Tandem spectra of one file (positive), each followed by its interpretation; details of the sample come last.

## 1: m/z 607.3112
124.0758	4
148.0758	6	C9H10NO+
166.0862	30	C9H12NO2+
167.0900	3
180.1019	41	C10H14NO2+
181.1053	3
273.1590	4	C16H21N2O2+
287.1382	6	C16H19N2O3+
291.1695	7	C16H23N2O3+
301.1537	100	C17H21N2O3+
302.1569	20
303.1691	11	C17H23N2O3+
305.1487	8	C16H21N2O4+
347.1595	4	C18H23N2O5+
359.1597	6	C19H23N2O5+
Ion C33H43N4O7+, likely [M+H]+ of C33H42N4O7; structure open. Class: Tetrapyrroles and derivatives. (p = 0.94). RT 4.0 min.

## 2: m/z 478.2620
97.0647	13
126.0220	100	C2H8NO3S+
157.1011	14	C12H13+
159.1167	16	C12H15+
161.0959	12	C11H13O+
175.1118	13	C12H15O+
177.1274	14	C12H17O+
199.1483	16	C15H19+
208.0637	19	C7H14NO4S+
211.1481	12	C16H19+
217.1585	25
317.2257	11	C24H29+
335.2361	39	C24H31O+
336.2395	12
353.2471	51	C24H33O2+
354.2505	15
460.2514	12	C26H38NO4S+ (loss of H2O)
478.2621	31	C26H40NO5S+ precursor
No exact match. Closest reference: taurohyocholic acid, CC(CCC(=O)NCCS(=O)(=O)O)C1CCC2C3C(O)C(O)C4CC(O)CCC4(C)C3CCC12C ([M+H-2H2O]+ 480.2778), shifted by -2.0157 (-H2). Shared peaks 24, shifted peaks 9. That gives C26H40NO5S+. The link is tentative. RT 4.2 min.

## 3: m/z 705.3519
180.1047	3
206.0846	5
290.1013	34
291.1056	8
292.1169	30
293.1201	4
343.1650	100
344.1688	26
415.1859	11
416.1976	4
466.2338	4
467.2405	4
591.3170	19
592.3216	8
Unassigned. RT 4.1 min.

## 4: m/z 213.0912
91.0542	10	C7H7+
103.0542	7	C8H7+
107.0491	40	C7H7O+
108.0525	4
121.0284	6	C7H5O2+ (loss of C7H8)
135.0442	100	C8H7O2+ (loss of C6H6)
136.0477	10
143.0857	3
167.0854	8	C13H11+ (loss of CH2O2)
195.0807	4	C14H11O+ (loss of H2O)
213.0911	89	C14H13O2+ precursor
The ion is C14H13O2+. (p = 1.00). RT 4.2 min.

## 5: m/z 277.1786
81.0700	8	C6H9+
91.0541	8	C7H7+
95.0854	10	C7H11+
97.0647	11	C6H9O+
105.0699	8	C8H9+
109.0648	27	C7H9O+
111.0804	7	C7H11O+
121.1012	33	C9H13+
123.0804	50	C8H11O+
139.1118	12	C9H15O+
149.0960	6	C10H13O+
165.0909	15	C10H13O2+
173.1325	11	C13H17+
213.1638	24	C16H21+ (loss of CH2O2 + H2O)
231.1741	62	C16H23O+ (loss of CH2O2)
232.1774	12
233.1321	10
277.1790	100	C17H25O3+ precursor
The ion is C17H25O3+. (p = 1.00). RT 4.0 min.

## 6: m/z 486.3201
81.0699	10	C6H9+
82.0652	7	C5H8N+
95.0855	12	C7H11+
105.0699	8	C8H9+
107.0867	11	C8H11+
109.1013	11	C8H13+
119.0857	8	C9H11+
121.1014	8	C9H13+
128.0708	12	C6H10NO2+
133.1012	10	C10H13+
145.1013	9	C11H13+
149.0961	8	C10H13O+
159.1167	8	C12H15+
161.1325	7	C12H17+
183.1175	7	C14H15+
353.2485	8	C24H33O2+
468.3148	7
486.3193	100	C29H44NO5+ precursor
The ion is C29H44NO5+. (p = 0.98). RT 4.1 min.

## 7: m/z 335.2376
81.0699	37	C6H9+
95.0854	43	C7H11+
107.0855	29	C8H11+
109.1012	29	C8H13+
121.1012	28	C9H13+
147.1169	30	C11H15+
159.1167	62	C12H15+
173.1324	30	C13H17+
185.1325	31	C14H17+
197.1328	27	C15H17+
209.1325	100	C16H17+
211.1481	28	C16H19+
223.1481	33	C17H19+
227.1429	80	C16H19O+
271.2049	28	C19H27O+ (loss of C5H4)
317.2282	44	C24H29+ (loss of H2O)
319.2416	87
335.2383	77	C24H31O+ precursor
Ion formula probably C24H31O+. May be an in-source fragment. (p = 0.85). RT 4.1 min.

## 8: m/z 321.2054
81.0708	21	C6H9+
99.0805	50	C6H11O+
107.0857	33	C8H11+
127.0755	87	C7H11O2+
145.1014	26	C11H13+
147.1169	24	C11H15+
149.1327	20	C11H17+
159.1189	19
161.1348	24
171.1167	36	C13H15+
177.1275	40	C12H17O+
187.1485	24	C14H19+
189.1277	35	C13H17O+
229.1949	24	C17H25+ (loss of C2H4O4)
257.1896	100	C18H25O+ (loss of CH2O2 + H2O)
275.2000	42	C18H27O2+ (loss of CH2O2)
303.1950	30	C19H27O3+ (loss of H2O)
321.2054	91	C19H29O4+ precursor
Ion C19H29O4+, likely [M+H]+ of C19H28O4; structure open. (p = 0.72). RT 4.2 min.

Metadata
Organism or sample type: Mus musculus
Instrument: Q-Exactive
Preparation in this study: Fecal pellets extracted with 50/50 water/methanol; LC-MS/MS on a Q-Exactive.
This injection: time: collection 7; extract: 50/50 water/methanol; material: feces; cage: 6; setting: In chamber; dose: 6 weeks; latitude and longitude as deposited: 32.84 N, 117.26 W; medium: high-fat diet; treatment: intermittent hypoxia (IHH); genotype: LDLR knockout
Data set: Mouse Fecal Metabolites
Repository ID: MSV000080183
